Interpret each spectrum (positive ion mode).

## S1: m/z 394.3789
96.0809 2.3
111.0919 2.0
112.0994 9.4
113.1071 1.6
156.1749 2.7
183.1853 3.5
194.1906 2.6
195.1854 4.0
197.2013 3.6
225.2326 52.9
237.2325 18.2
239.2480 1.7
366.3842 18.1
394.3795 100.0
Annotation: Ion formula C24H48N3O+; adduct and structure open. (p = 0.95). Eluted at 5.0 min.
Peak formulas, by exact mass: 394.3795 = C24H48N3O+ (precursor); 366.3842 = C23H48N3+; 237.2325 = C15H29N2+; 225.2326 = C14H29N2+; 197.2013 = C12H25N2+; 195.1854 = C12H23N2+; 194.1906 = C13H24N+; 183.1853 = C11H23N2+; 156.1749 = C10H22N+; 96.0809 = C6H10N+

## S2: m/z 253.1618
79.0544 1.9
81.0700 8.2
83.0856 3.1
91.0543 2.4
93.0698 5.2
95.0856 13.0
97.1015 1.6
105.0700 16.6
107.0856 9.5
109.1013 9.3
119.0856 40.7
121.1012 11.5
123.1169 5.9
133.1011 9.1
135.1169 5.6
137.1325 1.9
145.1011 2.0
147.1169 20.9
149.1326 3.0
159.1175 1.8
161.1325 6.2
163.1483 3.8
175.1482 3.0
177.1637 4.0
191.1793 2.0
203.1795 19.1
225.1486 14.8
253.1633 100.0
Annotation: Best ion formula, uncertain: C15H25OS+. (p = 0.58). Eluted at 4.3 min.
Peak formulas, by exact mass: 253.1633 = C15H25OS+ (precursor); 203.1795 = C15H23+; 191.1793 = C14H23+; 177.1637 = C13H21+; 175.1482 = C13H19+; 163.1483 = C12H19+; 161.1325 = C12H17+; 159.1175 = C12H15+; 149.1326 = C11H17+; 147.1169 = C11H15+; 145.1011 = C11H13+; 137.1325 = C10H17+; 135.1169 = C10H15+; 133.1011 = C10H13+; 123.1169 = C9H15+; 121.1012 = C9H13+; 119.0856 = C9H11+; 109.1013 = C8H13+; 107.0856 = C8H11+; 105.0700 = C8H9+; 95.0856 = C7H11+; 93.0698 = C7H9+; 91.0543 = C7H7+; 83.0856 = C6H11+; 81.0700 = C6H9+; 79.0544 = C6H7+

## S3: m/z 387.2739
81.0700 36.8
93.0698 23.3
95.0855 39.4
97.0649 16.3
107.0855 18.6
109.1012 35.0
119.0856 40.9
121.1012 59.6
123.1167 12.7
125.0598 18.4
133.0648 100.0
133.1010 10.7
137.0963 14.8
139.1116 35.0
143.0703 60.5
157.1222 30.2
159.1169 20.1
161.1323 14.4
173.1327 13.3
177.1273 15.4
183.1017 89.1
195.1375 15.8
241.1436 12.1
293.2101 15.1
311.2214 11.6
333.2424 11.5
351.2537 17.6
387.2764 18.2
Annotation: Likely formula C21H38O6 ([M+H]+, ion C21H39O6+). (p = 0.85). Eluted at 4.2 min.
Peak formulas, by exact mass: 387.2764 = C21H39O6+ (precursor); 351.2537 = C21H35O4+; 333.2424 = C21H33O3+; 311.2214 = C18H31O4+; 293.2101 = C18H29O3+; 241.1436 = C13H21O4+; 195.1375 = C12H19O2+; 183.1017 = C10H15O3+; 177.1273 = C12H17O+; 173.1327 = C13H17+; 161.1323 = C12H17+; 159.1169 = C12H15+; 157.1222 = C9H17O2+; 143.0703 = C7H11O3+; 139.1116 = C9H15O+; 137.0963 = C9H13O+; 133.1010 = C10H13+; 133.0648 = C9H9O+; 125.0598 = C7H9O2+; 123.1167 = C9H15+; 121.1012 = C9H13+; 119.0856 = C9H11+; 109.1012 = C8H13+; 107.0855 = C8H11+; 97.0649 = C6H9O+; 95.0855 = C7H11+; 93.0698 = C7H9+; 81.0700 = C6H9+

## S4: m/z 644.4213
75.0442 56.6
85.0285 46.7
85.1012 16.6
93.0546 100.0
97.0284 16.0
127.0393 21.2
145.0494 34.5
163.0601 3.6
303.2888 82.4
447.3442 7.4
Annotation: Likely formula C30H58O13 ([M+NH4]+, ion C30H62NO13+). Likely class: Glycerolipids. (p = 0.99). Eluted at 5.1 min.
Peak formulas, by exact mass: 303.2888 = C18H39O3+; 145.0494 = C6H9O4+; 127.0393 = C6H7O3+; 97.0284 = C5H5O2+; 93.0546 = C3H9O3+; 85.1012 = C6H13+; 85.0285 = C4H5O2+; 75.0442 = C3H7O2+
Structure candidates for C30H58O13 [M+NH4]+, most likely first: CCCCCCCCCCCCCCCOCC(O)COC1OC(CO)C(O)C(OC2OC(CO)C(O)C(O)C2O)C1O, p=0.13; GGL 2, CCC(C)CCCCCCCCCCCOCC(O)COC1OC(CO)C(O)C(OC2OC(CO)C(O)C(O)C2O)C1O, p=0.11; other, p=0.76

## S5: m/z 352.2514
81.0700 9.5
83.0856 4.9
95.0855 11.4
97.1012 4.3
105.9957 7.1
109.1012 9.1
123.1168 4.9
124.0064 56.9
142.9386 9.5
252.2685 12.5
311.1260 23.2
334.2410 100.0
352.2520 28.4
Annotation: Likely formula C17H37NO4S ([M+H]+, ion C17H38NO4S+). Likely class: Organic sulfonic acids and derivatives. (p = 0.99). Eluted at 4.6 min.
Peak formulas, by exact mass: 352.2520 = C17H38NO4S+ (precursor); 334.2410 = C17H36NO3S+; 252.2685 = C17H34N+; 124.0064 = C2H6NO3S+; 123.1168 = C9H15+; 109.1012 = C8H13+; 105.9957 = C2H4NO2S+; 97.1012 = C7H13+; 95.0855 = C7H11+; 83.0856 = C6H11+; 81.0700 = C6H9+
Structure candidates for C17H37NO4S [M+H]+, most likely first: Capnine, CC(C)CCCCCCCCCCCC(O)C(N)CS(=O)(=O)O, p=0.30; CCCCCCCCCCCCCCC(O)C(N)CS(=O)(=O)O (in silico), p=0.08; other, p=0.62

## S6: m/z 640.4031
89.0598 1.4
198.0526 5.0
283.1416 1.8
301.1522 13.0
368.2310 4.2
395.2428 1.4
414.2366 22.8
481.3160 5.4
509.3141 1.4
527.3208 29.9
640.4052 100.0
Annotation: Likely formula C33H55N5O6 ([M+Na]+, ion C33H55N5NaO6+). (p = 0.99). Eluted at 3.6 min.
Peak formulas, by exact mass: 640.4052 = C33H55N5NaO6+ (precursor); 368.2310 = C20H31N3NaO2+; 301.1522 = C15H22N2NaO3+; 283.1416 = C15H20N2NaO2+; 198.0526 = C10H9NNaO2+

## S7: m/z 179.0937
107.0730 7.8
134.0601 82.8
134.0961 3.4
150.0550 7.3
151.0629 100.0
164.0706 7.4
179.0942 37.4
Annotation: No confident match or formula. Eluted at 4.3 min.

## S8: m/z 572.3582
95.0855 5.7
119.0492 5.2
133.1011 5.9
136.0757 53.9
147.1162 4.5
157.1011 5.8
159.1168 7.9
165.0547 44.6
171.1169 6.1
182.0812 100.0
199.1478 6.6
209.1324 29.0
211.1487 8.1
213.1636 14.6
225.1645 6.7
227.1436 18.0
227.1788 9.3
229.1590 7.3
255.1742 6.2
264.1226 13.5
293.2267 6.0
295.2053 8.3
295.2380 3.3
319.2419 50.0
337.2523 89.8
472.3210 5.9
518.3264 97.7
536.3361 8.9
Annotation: Neutral formula C33H49NO7 ([M+H]+); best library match Tyr-CA, SMILES CC(CCC(=O)NC(Cc1ccc(O)cc1)C(=O)O)C1CCC2C3C(O)CC4CC(O)CCC4(C)C3CC(O)C12C. Eluted at 3.8 min.
Peak formulas, by exact mass: 536.3361 = C33H46NO5+; 518.3264 = C33H44NO4+; 337.2523 = C24H33O+; 319.2419 = C24H31+; 295.2053 = C21H27O+; 293.2267 = C22H29+; 264.1226 = C14H18NO4+ (*C(C)CCC(=O)NC(Cc1ccc(O)cc1)C(=O)O); 255.1742 = C18H23O+; 229.1590 = C16H21O+; 227.1788 = C17H23+; 227.1436 = C16H19O+; 225.1645 = C17H21+; 213.1636 = C16H21+; 211.1487 = C16H19+; 209.1324 = C16H17+; 199.1478 = C15H19+; 182.0812 = C9H12NO3+ (*NC(Cc1ccc(O)cc1)C(=O)O); 171.1169 = C13H15+; 165.0547 = C9H9O3+ (*C(Cc1ccc(O)cc1)C(=O)O); 159.1168 = C12H15+; 157.1011 = C12H13+; 147.1162 = C11H15+; 136.0757 = C8H10NO+ tyrosine immonium; 133.1011 = C10H13+; 119.0492 = C8H7O+; 95.0855 = C7H11+

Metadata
Source: Homo sapiens
Mass spectrometer: Q Exactive
This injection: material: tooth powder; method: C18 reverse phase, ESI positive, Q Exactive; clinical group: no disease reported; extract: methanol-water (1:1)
Dataset: phase2 1000 teeth
Keywords: Teeth, Stains
